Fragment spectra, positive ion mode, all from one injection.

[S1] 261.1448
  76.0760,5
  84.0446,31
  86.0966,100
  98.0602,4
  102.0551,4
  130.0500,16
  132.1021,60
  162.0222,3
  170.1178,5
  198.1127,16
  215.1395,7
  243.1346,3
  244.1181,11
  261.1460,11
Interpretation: C11H20N2O5, seen as [M+H]+. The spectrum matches gamma-Glutamylleucine, CC(C)CC(NC(=O)CCC(N)C(=O)O)C(=O)O (MSI level 2). A positional isomer or stereoisomer could give the same spectrum. Compound class: Organic acids and derivatives / Carboxylic acids and derivatives. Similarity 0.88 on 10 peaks. Retention time: 0.8 min.
Peak formulas, by exact mass: m/z 84.0446 C4H6NO+; m/z 86.0966 C5H12N+; m/z 102.0551 C4H8NO2+; m/z 130.0500 C5H8NO3+; m/z 132.1021 C6H14NO2+; m/z 170.1178 C9H16NO2+ (loss of C2H5NO3); m/z 198.1127 C10H16NO3+ (loss of CH5NO2); m/z 243.1346 C11H19N2O4+ (loss of H2O); m/z 244.1181 C11H18NO5+ (loss of NH3); m/z 261.1460 C11H21N2O5+ (precursor)

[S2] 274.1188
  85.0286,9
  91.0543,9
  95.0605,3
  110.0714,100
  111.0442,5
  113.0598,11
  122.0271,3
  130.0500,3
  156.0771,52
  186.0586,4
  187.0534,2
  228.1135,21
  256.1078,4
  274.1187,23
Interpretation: C14H15N3O3, [M+H]+, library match (level 2). SMILES O=C(Cc1ccccc1)NC(Cc1cnc[nH]1)C(=O)O. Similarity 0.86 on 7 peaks. Retention time: 0.9 min.
Peak formulas, by exact mass: m/z 91.0543 C7H7+ benzyl/tropylium; m/z 95.0605 C5H7N2+; m/z 110.0714 C5H8N3+ histidine immonium; m/z 156.0771 C6H10N3O2+ (*NC(Cc1cnc[nH]1)C(=O)O); m/z 228.1135 C13H14N3O+ (loss of CH2O2); m/z 256.1078 C14H14N3O2+ (loss of H2O); m/z 274.1187 C14H16N3O3+ (precursor)

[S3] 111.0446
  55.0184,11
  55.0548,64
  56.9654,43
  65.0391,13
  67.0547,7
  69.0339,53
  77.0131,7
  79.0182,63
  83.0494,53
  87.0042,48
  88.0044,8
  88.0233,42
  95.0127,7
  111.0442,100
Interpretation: The ion is C6H7O2+. (p = 1.00). Retention time: 0.9 min.
Structure candidates for C6H6O2 [M+H]+, most likely first: methyl pent-4-en-2-ynoate, C=CC#CC(=O)OC 0.23; not listed 0.77
Peak formulas, by exact mass: m/z 55.0184 C3H3O+ (loss of C3H4O); m/z 55.0548 C4H7+ (loss of C2O2); m/z 65.0391 C5H5+ (loss of CH2O2); m/z 67.0547 C5H7+ (loss of CO2); m/z 69.0339 C4H5O+ (loss of C2H2O); m/z 79.0182 C5H3O+ (loss of CH4O); m/z 83.0494 C5H7O+ (loss of CO); m/z 95.0127 C5H3O2+ (loss of CH4); m/z 111.0442 C6H7O2+ (precursor)

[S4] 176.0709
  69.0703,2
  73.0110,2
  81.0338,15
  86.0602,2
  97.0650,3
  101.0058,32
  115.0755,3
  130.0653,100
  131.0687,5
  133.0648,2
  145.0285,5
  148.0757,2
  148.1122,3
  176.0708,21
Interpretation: C10H10NO2+; most likely C10H9NO2 as [M+H]+. No structure assigned. Likely class: Indoles and derivatives. (p = 0.99). Retention time: 1.0 min.
Structure candidates for C10H9NO2 [M+H]+, most likely first: Indole-3-acetic acid, O=C(O)Cc1c[nH]c2ccccc12 0.38; 1H-indol-3-ylmethyl formate, O=COCc1c[nH]c2ccccc12 0.04; not listed 0.58
Peak formulas, by exact mass: m/z 81.0338 C5H5O+ (loss of C5H5NO); m/z 130.0653 C9H8N+ (loss of CH2O2); m/z 145.0285 C9H5O2+ (loss of CH5N); m/z 176.0708 C10H10NO2+ (precursor)

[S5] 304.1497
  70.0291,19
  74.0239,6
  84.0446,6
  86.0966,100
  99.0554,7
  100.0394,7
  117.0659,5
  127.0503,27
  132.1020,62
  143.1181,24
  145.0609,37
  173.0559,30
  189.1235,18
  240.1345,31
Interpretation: C12H22N3O6+; most likely C12H21N3O6 as [M+H]+. No structure assigned. Likely class: Polypeptides. (p = 0.99). Retention time: 1.0 min.
Structure candidates for C12H21N3O6 [M+H]+, most likely first: Asp-Gly-Leu, CC(C)CC(NC(=O)CNC(=O)C(N)CC(=O)O)C(=O)O 0.17; Asp-Gly-Ile, CCC(C)C(NC(=O)CNC(=O)C(N)CC(=O)O)C(=O)O 0.09; not listed 0.74
Peak formulas, by exact mass: m/z 70.0291 C3H4NO+; m/z 74.0239 C2H4NO2+; m/z 84.0446 C4H6NO+; m/z 86.0966 C5H12N+; m/z 99.0554 C4H7N2O+; m/z 100.0394 C4H6NO2+; m/z 117.0659 C4H9N2O2+; m/z 127.0503 C5H7N2O2+; m/z 132.1020 C6H14NO2+; m/z 143.1181 C7H15N2O+; m/z 145.0609 C5H9N2O3+; m/z 173.0559 C6H9N2O4+; m/z 189.1235 C8H17N2O3+; m/z 240.1345 C11H18N3O3+ (loss of CH2O2 + H2O)

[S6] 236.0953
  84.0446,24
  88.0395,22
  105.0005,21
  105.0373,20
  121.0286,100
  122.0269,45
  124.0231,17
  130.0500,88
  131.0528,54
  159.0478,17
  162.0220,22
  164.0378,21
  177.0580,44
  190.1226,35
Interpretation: C9H18NO4S+; most likely C9H17NO4S as [M+H]+. No structure assigned. Likely class: Carboxylic acids and derivatives. (p = 0.96). Retention time: 1.0 min.
Peak formulas, by exact mass: m/z 84.0446 C4H6NO+; m/z 88.0395 C3H6NO2+; m/z 105.0005 C3H5O2S+; m/z 105.0373 C4H9OS+; m/z 121.0286 C7H5O2+; m/z 122.0269 C3H8NO2S+; m/z 130.0500 C5H8NO3+; m/z 131.0528 C6H11OS+; m/z 159.0478 C7H11O2S+ (loss of C2H7NO2); m/z 162.0220 C5H8NO3S+ (loss of C4H10O); m/z 164.0378 C5H10NO3S+ (loss of C4H8O); m/z 177.0580 C7H13O3S+ (loss of C2H5NO)

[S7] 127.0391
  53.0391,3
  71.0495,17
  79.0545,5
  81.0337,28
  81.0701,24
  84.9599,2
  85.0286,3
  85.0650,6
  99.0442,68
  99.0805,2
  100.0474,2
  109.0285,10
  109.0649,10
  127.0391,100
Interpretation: The ion is C6H7O3+. (p = 1.00). Retention time: 1.1 min.
Peak formulas, by exact mass: m/z 53.0391 C4H5+ (loss of C2H2O3); m/z 71.0495 C4H7O+ (loss of C2O2); m/z 81.0337 C5H5O+ (loss of CH2O2); m/z 99.0442 C5H7O2+ (loss of CO); m/z 109.0285 C6H5O2+ (loss of H2O); m/z 127.0391 C6H7O3+ (precursor)

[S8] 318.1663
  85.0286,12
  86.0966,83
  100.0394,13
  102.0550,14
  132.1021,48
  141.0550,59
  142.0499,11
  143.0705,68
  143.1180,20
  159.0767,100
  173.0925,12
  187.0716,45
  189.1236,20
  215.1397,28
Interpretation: C13H24N3O6+; most likely C13H23N3O6 as [M+H]+. No structure assigned. (p = 0.97). Retention time: 1.1 min.
Peak formulas, by exact mass: m/z 85.0286 C4H5O2+; m/z 86.0966 C5H12N+; m/z 100.0394 C4H6NO2+; m/z 102.0550 C4H8NO2+; m/z 132.1021 C6H14NO2+; m/z 141.0550 C7H9O3+; m/z 142.0499 C6H8NO3+; m/z 143.0705 C7H11O3+; m/z 143.1180 C7H15N2O+; m/z 159.0767 C6H11N2O3+; m/z 173.0925 C7H13N2O3+; m/z 187.0716 C7H11N2O4+; m/z 189.1236 C8H17N2O3+; m/z 215.1397 C10H19N2O3+

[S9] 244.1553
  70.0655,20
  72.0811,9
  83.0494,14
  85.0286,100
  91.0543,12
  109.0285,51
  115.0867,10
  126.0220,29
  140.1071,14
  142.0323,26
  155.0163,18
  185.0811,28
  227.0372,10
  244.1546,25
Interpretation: [M+H]+ of CAR 5:1, C12H21NO4 (rule-based lipid annotation). Retention time: 1.1 min.
Peak formulas, by exact mass: m/z 70.0655 C4H8N+; m/z 72.0811 C4H10N+; m/z 83.0494 C5H7O+; m/z 85.0286 C4H5O2+; m/z 91.0543 C7H7+; m/z 109.0285 C6H5O2+; m/z 140.1071 C8H14NO+; m/z 185.0811 C9H13O4+ (loss of C3H9N); m/z 244.1546 C12H22NO4+ (precursor)

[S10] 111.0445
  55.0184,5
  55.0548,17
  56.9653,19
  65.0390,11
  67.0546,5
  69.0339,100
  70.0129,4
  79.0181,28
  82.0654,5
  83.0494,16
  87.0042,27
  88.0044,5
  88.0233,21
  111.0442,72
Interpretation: The ion is C6H7O2+. Possibly formed in the source. (p = 1.00). Retention time: 1.1 min.
Peak formulas, by exact mass: m/z 55.0184 C3H3O+ (loss of C3H4O); m/z 55.0548 C4H7+ (loss of C2O2); m/z 65.0390 C5H5+ (loss of CH2O2); m/z 67.0546 C5H7+ (loss of CO2); m/z 69.0339 C4H5O+ (loss of C2H2O); m/z 79.0181 C5H3O+ (loss of CH4O); m/z 83.0494 C5H7O+ (loss of CO); m/z 111.0442 C6H7O2+ (precursor)

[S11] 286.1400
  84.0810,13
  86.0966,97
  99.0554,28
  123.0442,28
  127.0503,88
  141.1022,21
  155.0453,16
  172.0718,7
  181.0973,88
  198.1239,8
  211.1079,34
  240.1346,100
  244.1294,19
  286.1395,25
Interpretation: The ion is C12H20N3O5+. Likely class: Carboxylic acids and derivatives. (p = 1.00). Retention time: 1.1 min.
Peak formulas, by exact mass: m/z 84.0810 C5H10N+; m/z 86.0966 C5H12N+; m/z 99.0554 C4H7N2O+; m/z 123.0442 C7H7O2+; m/z 127.0503 C5H7N2O2+; m/z 141.1022 C7H13N2O+; m/z 155.0453 C6H7N2O3+; m/z 172.0718 C6H10N3O3+; m/z 181.0973 C9H13N2O2+; m/z 198.1239 C9H16N3O2+ (loss of C3H4O3); m/z 211.1079 C10H15N2O3+ (loss of C2H5NO2); m/z 240.1346 C11H18N3O3+ (loss of CH2O2); m/z 244.1294 C10H18N3O4+ (loss of C2H2O); m/z 286.1395 C12H20N3O5+ (precursor)

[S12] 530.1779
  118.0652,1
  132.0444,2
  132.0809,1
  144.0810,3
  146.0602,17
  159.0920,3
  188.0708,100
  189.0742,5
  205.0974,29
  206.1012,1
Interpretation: Unknown. Retention time: 1.1 min.

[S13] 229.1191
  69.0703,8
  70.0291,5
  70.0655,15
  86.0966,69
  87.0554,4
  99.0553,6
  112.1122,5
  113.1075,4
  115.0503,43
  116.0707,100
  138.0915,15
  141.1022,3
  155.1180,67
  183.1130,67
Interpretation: The ion is C10H17N2O4+. Likely class: Carboxylic acids and derivatives. (p = 1.00). Retention time: 1.1 min.
Peak formulas, by exact mass: m/z 69.0703 C5H9+; m/z 70.0291 C3H4NO+; m/z 70.0655 C4H8N+; m/z 86.0966 C5H12N+; m/z 87.0554 C3H7N2O+; m/z 99.0553 C4H7N2O+; m/z 112.1122 C7H14N+; m/z 113.1075 C6H13N2+; m/z 115.0503 C4H7N2O2+; m/z 116.0707 C5H10NO2+; m/z 138.0915 C8H12NO+ (loss of C2H5NO3); m/z 155.1180 C8H15N2O+ (loss of C2H2O3); m/z 183.1130 C9H15N2O2+ (loss of CH2O2)

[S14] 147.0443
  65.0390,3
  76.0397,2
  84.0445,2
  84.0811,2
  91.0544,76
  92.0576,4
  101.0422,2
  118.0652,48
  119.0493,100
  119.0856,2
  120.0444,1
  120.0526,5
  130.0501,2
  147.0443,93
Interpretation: The ion is C9H7O2+. (p = 1.00). Retention time: 1.2 min.
Peak formulas, by exact mass: m/z 91.0544 C7H7+ (loss of C2O2); m/z 119.0493 C8H7O+ (loss of CO); m/z 147.0443 C9H7O2+ (precursor)

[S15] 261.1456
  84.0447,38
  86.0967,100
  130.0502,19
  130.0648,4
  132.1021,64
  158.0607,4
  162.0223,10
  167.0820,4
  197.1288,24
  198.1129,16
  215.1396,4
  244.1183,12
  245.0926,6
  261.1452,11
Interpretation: C11H20N2O5, [M+H]+: gamma-Glutamylleucine or an isomer (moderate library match). CC(C)CC(NC(=O)CCC(N)C(=O)O)C(=O)O. (Carboxylic acids and derivatives). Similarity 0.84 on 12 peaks. Retention time: 1.2 min.
Peak formulas, by exact mass: m/z 84.0447 C4H6NO+; m/z 86.0967 C5H12N+; m/z 130.0502 C5H8NO3+; m/z 132.1021 C6H14NO2+; m/z 198.1129 C10H16NO3+ (loss of CH5NO2); m/z 244.1183 C11H18NO5+ (loss of NH3); m/z 261.1452 C11H21N2O5+ (precursor)

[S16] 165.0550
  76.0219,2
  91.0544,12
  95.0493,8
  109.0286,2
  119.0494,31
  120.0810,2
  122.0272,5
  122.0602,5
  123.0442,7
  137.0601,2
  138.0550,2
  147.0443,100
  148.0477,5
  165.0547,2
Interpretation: Neutral formula C9H8O3 ([M+H]+); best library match p-coumaric acid, SMILES O=C(O)C=Cc1ccc(O)cc1. Could also be 3-hydroxycinnamic acid (O=C(O)C=Cc1cccc(O)c1). Class: Phenylpropanoids and polyketides / Cinnamic acids and derivatives. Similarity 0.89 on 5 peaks. Retention time: 1.2 min.
Peak formulas, by exact mass: m/z 91.0544 C7H7+ (loss of C2H2O3); m/z 95.0493 C6H7O+ (loss of C3H2O2); m/z 119.0494 C8H7O+ (loss of CH2O2); m/z 123.0442 C7H7O2+ (loss of C2H2O); m/z 147.0443 C9H7O2+ (loss of H2O); m/z 165.0547 C9H9O3+ (precursor)

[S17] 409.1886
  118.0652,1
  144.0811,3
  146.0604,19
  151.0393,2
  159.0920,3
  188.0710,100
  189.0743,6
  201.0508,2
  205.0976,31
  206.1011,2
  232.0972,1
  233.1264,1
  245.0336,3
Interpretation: The ion is C22H25N4O4+. Likely class: Indoles and derivatives. (p = 0.99). Retention time: 1.2 min.
Structure candidates for C11H12N2O2 [2M+H]+, most likely first: Tryptophan, NC(Cc1c[nH]c2ccccc12)C(=O)O 0.30; not listed 0.70
Peak formulas, by exact mass: m/z 146.0604 C9H8NO+; m/z 188.0710 C11H10NO2+; m/z 205.0976 C11H13N2O2+

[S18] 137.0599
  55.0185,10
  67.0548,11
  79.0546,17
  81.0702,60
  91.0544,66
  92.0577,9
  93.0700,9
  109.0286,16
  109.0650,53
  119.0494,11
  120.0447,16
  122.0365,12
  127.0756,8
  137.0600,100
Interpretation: The ion is C8H9O2+. (p = 1.00). Retention time: 1.2 min.
Peak formulas, by exact mass: m/z 55.0185 C3H3O+ (loss of C5H6O); m/z 67.0548 C5H7+ (loss of C3H2O2); m/z 79.0546 C6H7+ (loss of C2H2O2); m/z 81.0702 C6H9+ (loss of C2O2); m/z 91.0544 C7H7+ (loss of CH2O2); m/z 93.0700 C7H9+ (loss of CO2); m/z 109.0286 C6H5O2+ (loss of C2H4); m/z 109.0650 C7H9O+ (loss of CO); m/z 119.0494 C8H7O+ (loss of H2O); m/z 122.0365 C7H6O2+•; m/z 137.0600 C8H9O2+ (precursor)

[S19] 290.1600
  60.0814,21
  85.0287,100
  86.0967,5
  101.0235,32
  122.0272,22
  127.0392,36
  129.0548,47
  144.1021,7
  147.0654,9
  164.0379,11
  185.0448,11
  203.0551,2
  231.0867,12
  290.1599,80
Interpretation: [M+H]+ of CAR 6:1;O2, C13H23NO6 (rule-based lipid annotation). Retention time: 1.2 min.
Peak formulas, by exact mass: m/z 60.0814 C3H10N+; m/z 85.0287 C4H5O2+; m/z 86.0967 C5H12N+; m/z 101.0235 C4H5O3+; m/z 127.0392 C6H7O3+; m/z 129.0548 C6H9O3+; m/z 144.1021 C7H14NO2+; m/z 147.0654 C6H11O4+; m/z 231.0867 C10H15O6+ (loss of C3H9N); m/z 290.1599 C13H24NO6+ (precursor)

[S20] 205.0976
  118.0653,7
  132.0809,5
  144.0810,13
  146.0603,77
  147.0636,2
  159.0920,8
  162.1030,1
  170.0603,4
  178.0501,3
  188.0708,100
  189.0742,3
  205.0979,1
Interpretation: [M+H]+, C11H12N2O2, NC(Cc1c[nH]c2ccccc12)C(=O)O, Tryptophan [level 2] Could also be O=C(O)CNCc1c[nH]c2ccccc12. (Organoheterocyclic compounds > Indoles and derivatives). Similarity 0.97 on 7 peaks. Retention time: 1.3 min.
Peak formulas, by exact mass: m/z 118.0653 C8H8N+ (loss of C3H5NO2); m/z 132.0809 C9H10N+ (loss of C2H3NO2); m/z 144.0810 C10H10N+ (loss of CH3NO2); m/z 146.0603 C9H8NO+ (loss of C2H5NO); m/z 159.0920 C10H11N2+ (loss of CH2O2); m/z 170.0603 C11H8NO+ (loss of H2O + NH3); m/z 188.0708 C11H10NO2+ (loss of NH3); m/z 205.0979 C11H13N2O2+ (precursor)

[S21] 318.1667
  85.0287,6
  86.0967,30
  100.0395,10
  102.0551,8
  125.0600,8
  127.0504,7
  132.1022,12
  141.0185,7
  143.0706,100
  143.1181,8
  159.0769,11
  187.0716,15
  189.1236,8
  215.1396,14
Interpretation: C13H24N3O6+; most likely C13H23N3O6 as [M+H]+. No structure assigned. (p = 0.97). Retention time: 1.3 min.
Peak formulas, by exact mass: m/z 85.0287 C4H5O2+; m/z 86.0967 C5H12N+; m/z 100.0395 C4H6NO2+; m/z 102.0551 C4H8NO2+; m/z 125.0600 C7H9O2+; m/z 127.0504 C5H7N2O2+; m/z 132.1022 C6H14NO2+; m/z 141.0185 C6H5O4+; m/z 143.0706 C7H11O3+; m/z 143.1181 C7H15N2O+; m/z 159.0769 C6H11N2O3+; m/z 187.0716 C7H11N2O4+; m/z 189.1236 C8H17N2O3+; m/z 215.1396 C10H19N2O3+

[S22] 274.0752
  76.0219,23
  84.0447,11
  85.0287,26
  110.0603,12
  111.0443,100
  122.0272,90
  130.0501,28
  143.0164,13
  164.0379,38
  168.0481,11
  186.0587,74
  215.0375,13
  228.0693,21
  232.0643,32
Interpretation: C11H16NO5S+; most likely C11H15NO5S as [M+H]+. No structure assigned. Likely class: Carboxylic acids and derivatives. (p = 0.93). Retention time: 1.3 min.
Peak formulas, by exact mass: m/z 76.0219 C2H6NS+; m/z 84.0447 C4H6NO+; m/z 85.0287 C4H5O2+; m/z 110.0603 C6H8NO+; m/z 111.0443 C6H7O2+; m/z 122.0272 C3H8NO2S+; m/z 130.0501 C5H8NO3+; m/z 143.0164 C6H7O2S+; m/z 164.0379 C5H10NO3S+; m/z 168.0481 C8H10NOS+; m/z 186.0587 C8H12NO2S+ (loss of C3H4O3); m/z 215.0375 C9H11O4S+ (loss of C2H5NO); m/z 228.0693 C10H14NO3S+ (loss of CH2O2); m/z 232.0643 C9H14NO4S+ (loss of C2H2O)

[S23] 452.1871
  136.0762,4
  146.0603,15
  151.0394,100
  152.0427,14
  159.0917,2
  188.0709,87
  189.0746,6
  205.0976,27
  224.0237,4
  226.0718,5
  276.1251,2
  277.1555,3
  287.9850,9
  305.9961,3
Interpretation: No confident match or formula. Retention time: 1.3 min.

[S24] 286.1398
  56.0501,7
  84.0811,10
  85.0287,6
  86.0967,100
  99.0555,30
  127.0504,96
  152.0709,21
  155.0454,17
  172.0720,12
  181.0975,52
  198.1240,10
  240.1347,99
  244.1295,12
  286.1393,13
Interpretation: C12H20N3O5+; most likely C12H19N3O5 as [M+H]+. No structure assigned. Likely class: Carboxylic acids and derivatives. (p = 0.71). Retention time: 1.3 min.
Peak formulas, by exact mass: m/z 56.0501 C3H6N+; m/z 84.0811 C5H10N+; m/z 85.0287 C4H5O2+; m/z 86.0967 C5H12N+; m/z 99.0555 C4H7N2O+; m/z 127.0504 C5H7N2O2+; m/z 152.0709 C8H10NO2+; m/z 155.0454 C6H7N2O3+; m/z 172.0720 C6H10N3O3+; m/z 181.0975 C9H13N2O2+; m/z 198.1240 C9H16N3O2+ (loss of C3H4O3); m/z 240.1347 C11H18N3O3+ (loss of CH2O2); m/z 244.1295 C10H18N3O4+ (loss of C2H2O); m/z 286.1393 C12H20N3O5+ (precursor)

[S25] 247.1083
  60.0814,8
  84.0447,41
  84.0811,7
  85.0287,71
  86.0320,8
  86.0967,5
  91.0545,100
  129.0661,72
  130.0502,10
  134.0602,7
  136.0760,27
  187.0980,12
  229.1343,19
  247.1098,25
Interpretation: The ion is C13H15N2O3+. (p = 0.96). Retention time: 1.4 min.
Structure candidates, most likely first: Phenylacetylglutamine, NC(=O)CCC(NC(=O)Cc1ccccc1)C(=O)O as [M+H-H2O]+ 0.30; Antineoplaston A10, O=C1CCC(NC(=O)Cc2ccccc2)C(=O)N1 as [M+H]+ 0.30; O=C1CCC(NC(=O)C2=CC=CCC=C2)C(=O)N1 as [M+H]+ 0.04; not listed 0.36
Peak formulas, by exact mass: m/z 60.0814 C3H10N+; m/z 84.0447 C4H6NO+; m/z 84.0811 C5H10N+; m/z 85.0287 C4H5O2+; m/z 91.0545 C7H7+; m/z 129.0661 C5H9N2O2+; m/z 130.0502 C5H8NO3+; m/z 134.0602 C8H8NO+; m/z 136.0760 C8H10NO+; m/z 247.1098 C13H15N2O3+ (precursor)

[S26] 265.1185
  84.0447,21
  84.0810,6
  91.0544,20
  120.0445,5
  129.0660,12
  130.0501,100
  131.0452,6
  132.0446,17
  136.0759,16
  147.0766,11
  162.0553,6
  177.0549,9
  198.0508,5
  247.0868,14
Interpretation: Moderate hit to Phenylacetylglutamine, O=C(Cc1ccccc1)NC(CCC(N)=O)C(=O)O; C13H16N2O4 as [M+H]+. The formula is firmer than the structure. (Organic acids and derivatives > Carboxylic acids and derivatives). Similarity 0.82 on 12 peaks. Retention time: 1.4 min.
Peak formulas, by exact mass: m/z 84.0447 C4H6NO+; m/z 91.0544 C7H7+; m/z 129.0660 C5H9N2O2+; m/z 130.0501 C5H8NO3+; m/z 136.0759 C8H10NO+; m/z 147.0766 C5H11N2O3+

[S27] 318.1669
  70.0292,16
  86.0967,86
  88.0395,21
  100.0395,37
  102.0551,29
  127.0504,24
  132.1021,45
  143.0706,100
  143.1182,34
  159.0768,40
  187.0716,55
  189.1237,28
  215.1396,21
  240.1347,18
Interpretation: C13H24N3O6+; most likely C13H23N3O6 as [M+H]+. No structure assigned. (p = 0.98). Retention time: 1.4 min.
Peak formulas, by exact mass: m/z 70.0292 C3H4NO+; m/z 86.0967 C5H12N+; m/z 88.0395 C3H6NO2+; m/z 100.0395 C4H6NO2+; m/z 102.0551 C4H8NO2+; m/z 127.0504 C5H7N2O2+; m/z 132.1021 C6H14NO2+; m/z 143.0706 C7H11O3+; m/z 143.1182 C7H15N2O+; m/z 159.0768 C6H11N2O3+; m/z 187.0716 C7H11N2O4+; m/z 189.1237 C8H17N2O3+; m/z 215.1396 C10H19N2O3+; m/z 240.1347 C11H18N3O3+ (loss of C2H6O3)

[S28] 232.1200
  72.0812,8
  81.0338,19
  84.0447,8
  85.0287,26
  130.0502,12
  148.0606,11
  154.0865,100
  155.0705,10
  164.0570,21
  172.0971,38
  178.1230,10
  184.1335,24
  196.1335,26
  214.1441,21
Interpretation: The ion is C10H18NO5+. (p = 0.99). Retention time: 1.5 min.
Peak formulas, by exact mass: m/z 72.0812 C4H10N+; m/z 81.0338 C5H5O+; m/z 84.0447 C4H6NO+; m/z 85.0287 C4H5O2+; m/z 130.0502 C5H8NO3+; m/z 148.0606 C5H10NO4+ (loss of C5H8O); m/z 154.0865 C8H12NO2+ (loss of C2H6O3); m/z 155.0705 C8H11O3+ (loss of C2H7NO2); m/z 172.0971 C8H14NO3+ (loss of C2H4O2)

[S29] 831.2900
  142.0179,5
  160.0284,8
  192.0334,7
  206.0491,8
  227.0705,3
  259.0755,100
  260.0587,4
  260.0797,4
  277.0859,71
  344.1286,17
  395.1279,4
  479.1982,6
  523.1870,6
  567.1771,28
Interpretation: Unassigned. Retention time: 1.6 min.

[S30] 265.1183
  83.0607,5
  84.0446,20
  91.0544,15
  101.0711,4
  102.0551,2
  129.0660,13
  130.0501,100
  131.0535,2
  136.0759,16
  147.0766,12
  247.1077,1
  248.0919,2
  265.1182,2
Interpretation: Neutral formula C13H16N2O4 ([M+H]+); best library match Phenylacetylglutamine, SMILES c1cccc(CC(=O)NC(CCC(N)=O)C(=O)O)c1. Stereochemistry is not determined. Class: Carboxylic acids and derivatives. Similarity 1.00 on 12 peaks. Retention time: 1.6 min.
Peak formulas, by exact mass: m/z 83.0607 C4H7N2+; m/z 84.0446 C4H6NO+; m/z 91.0544 C7H7+ benzyl/tropylium; m/z 101.0711 C4H9N2O+; m/z 102.0551 C4H8NO2+; m/z 129.0660 C5H9N2O2+; m/z 130.0501 C5H8NO3+ (*C(CCC(N)=O)C(=O)O); m/z 136.0759 C8H10NO+ (*NC(=O)Cc1ccccc1); m/z 147.0766 C5H11N2O3+ (*NC(CCC(N)=O)C(=O)O); m/z 247.1077 C13H15N2O3+ (loss of H2O); m/z 248.0919 C13H14NO4+ (loss of NH3); m/z 265.1182 C13H17N2O4+ (precursor)

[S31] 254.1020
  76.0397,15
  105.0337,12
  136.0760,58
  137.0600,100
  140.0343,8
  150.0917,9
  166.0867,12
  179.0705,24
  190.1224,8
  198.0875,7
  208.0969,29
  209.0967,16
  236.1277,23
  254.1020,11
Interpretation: C12H16NO5+; most likely C12H15NO5 as [M+H]+. No structure assigned. Likely class: Carboxylic acids and derivatives. (p = 0.95). Retention time: 1.6 min.
Peak formulas, by exact mass: m/z 76.0397 C2H6NO2+; m/z 105.0337 C7H5O+; m/z 136.0760 C8H10NO+; m/z 137.0600 C8H9O2+; m/z 140.0343 C6H6NO3+; m/z 150.0917 C9H12NO+; m/z 166.0867 C9H12NO2+ (loss of C3H4O3); m/z 179.0705 C10H11O3+ (loss of C2H5NO2); m/z 208.0969 C11H14NO3+ (loss of CH2O2); m/z 254.1020 C12H16NO5+ (precursor)

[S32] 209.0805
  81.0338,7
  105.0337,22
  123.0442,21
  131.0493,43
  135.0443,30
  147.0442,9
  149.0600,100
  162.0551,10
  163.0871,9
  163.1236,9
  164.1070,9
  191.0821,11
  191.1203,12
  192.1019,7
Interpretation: The ion is C11H13O4+. (p = 0.92). Retention time: 1.6 min.
Peak formulas, by exact mass: m/z 81.0338 C5H5O+; m/z 105.0337 C7H5O+; m/z 123.0442 C7H7O2+ (loss of C4H6O2); m/z 131.0493 C9H7O+ (loss of C2H6O3); m/z 135.0443 C8H7O2+ (loss of C3H6O2); m/z 147.0442 C9H7O2+ (loss of C2H6O2); m/z 149.0600 C9H9O2+ (loss of C2H4O2)

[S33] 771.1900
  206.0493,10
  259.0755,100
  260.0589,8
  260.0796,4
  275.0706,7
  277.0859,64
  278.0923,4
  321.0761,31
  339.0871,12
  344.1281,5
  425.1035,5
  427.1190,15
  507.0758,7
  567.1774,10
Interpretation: Unknown. Retention time: 1.7 min.

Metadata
Species: Homo sapiens
Acquired on: Q Exactive
Preparation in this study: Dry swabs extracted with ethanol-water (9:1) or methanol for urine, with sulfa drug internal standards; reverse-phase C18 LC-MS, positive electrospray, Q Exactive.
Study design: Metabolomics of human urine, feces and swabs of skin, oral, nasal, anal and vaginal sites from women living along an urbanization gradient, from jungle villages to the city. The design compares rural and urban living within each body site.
Sample metadata: extract: methanol; clinical group: healthy; method: C18 positive ESI, Q Exactive; material: urine
Data set: Amerindians UrbanizationGradient
Keywords: feces, urine, skin, urban
